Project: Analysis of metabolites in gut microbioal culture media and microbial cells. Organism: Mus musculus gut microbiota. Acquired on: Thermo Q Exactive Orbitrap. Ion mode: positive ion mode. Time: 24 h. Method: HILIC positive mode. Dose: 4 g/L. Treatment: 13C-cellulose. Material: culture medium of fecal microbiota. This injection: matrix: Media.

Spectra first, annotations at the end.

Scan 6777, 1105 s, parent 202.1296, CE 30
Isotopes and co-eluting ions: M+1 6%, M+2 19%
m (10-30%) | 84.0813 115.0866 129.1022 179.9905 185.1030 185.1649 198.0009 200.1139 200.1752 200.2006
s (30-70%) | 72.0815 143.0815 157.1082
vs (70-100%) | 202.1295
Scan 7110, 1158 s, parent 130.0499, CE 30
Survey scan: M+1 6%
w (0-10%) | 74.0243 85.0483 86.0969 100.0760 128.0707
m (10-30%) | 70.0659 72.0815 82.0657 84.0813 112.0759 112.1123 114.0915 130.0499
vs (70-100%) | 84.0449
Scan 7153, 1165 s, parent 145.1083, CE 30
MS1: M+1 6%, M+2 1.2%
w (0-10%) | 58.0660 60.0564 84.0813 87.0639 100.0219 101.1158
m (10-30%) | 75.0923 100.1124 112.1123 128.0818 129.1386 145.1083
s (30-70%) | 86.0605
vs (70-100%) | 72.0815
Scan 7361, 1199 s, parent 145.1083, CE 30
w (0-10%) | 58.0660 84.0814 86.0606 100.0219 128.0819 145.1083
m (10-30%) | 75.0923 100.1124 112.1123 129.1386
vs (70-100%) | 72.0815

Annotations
6777 (202.1296): Ion formula C7H16N5O2+; adduct and structure open. Class: Carboxylic acids and derivatives.
Structure candidates for C7H15N5O2 [M+H]+, most likely first: 7% 3-amino-6-(diaminomethylideneamino)-2-oxohexanamide, NC(=O)C(=O)C(N)CCCN=C(N)N; 3% NC(N)=NCCCC(N)C(=O)NC=O (in silico); 90% something else
Fragment ions: 72.0815 = C4H10N+; 84.0813 = C5H10N+; 115.0866 = C5H11N2O+ loss of C2H5N3O; 129.1022 = C6H13N2O+ loss of CH3N3O; 143.0815 = C6H11N2O2+ loss of CH5N3; 157.1082 = C6H13N4O+ loss of CH3NO; 185.1030 = C7H13N4O2+ loss of NH3; 202.1295 = C7H16N5O2+ (precursor)
7110 (130.0499): Ion formula C5H8NO3+; adduct and structure open.
Structure candidates for C5H7NO3 [M+H]+, most likely first: 14% Pyroglutamic acid, O=C1CCC(C(=O)O)N1; 4% [(2R)-5-oxopyrrolidin-2-yl] formate, O=COC1CCC(=O)N1; 82% something else
Fragment ions: 74.0243 = C2H4NO2+ loss of C3H4O; 84.0449 = C4H6NO+ loss of CH2O2; 130.0499 = C5H8NO3+ (precursor)
7153 (145.1083): Likely formula C5H12N4O ([M+H]+, ion C5H13N4O+).
Structure candidates for C5H12N4O [M+H]+, most likely first: 23% N-[3-(diaminomethylideneamino)propyl]formamide, NC(N)=NCCCNC=O; 17% 4-guanidinobutanamide, NC(=O)CCCN=C(N)N; 60% something else
Fragment ions: 58.0660 = C3H8N+ loss of C2H5N3O; 72.0815 = C4H10N+ loss of CH3N3O; 75.0923 = C3H11N2+ loss of C2H2N2O; 86.0605 = C4H8NO+ loss of CH5N3; 128.0818 = C5H10N3O+ loss of NH3; 145.1083 = C5H13N4O+ (precursor)
7361 (145.1083): Likely formula C5H12N4O ([M+H]+, ion C5H13N4O+).
Structure candidates for C5H12N4O [M+H]+, most likely first: 23% N-[3-(diaminomethylideneamino)propyl]formamide, NC(N)=NCCCNC=O; 17% 4-guanidinobutanamide, NC(=O)CCCN=C(N)N; 60% something else
Fragment ions: 58.0660 = C3H8N+ loss of C2H5N3O; 72.0815 = C4H10N+ loss of CH3N3O; 75.0923 = C3H11N2+ loss of C2H2N2O; 86.0606 = C4H8NO+ loss of CH5N3; 145.1083 = C5H13N4O+ (precursor)
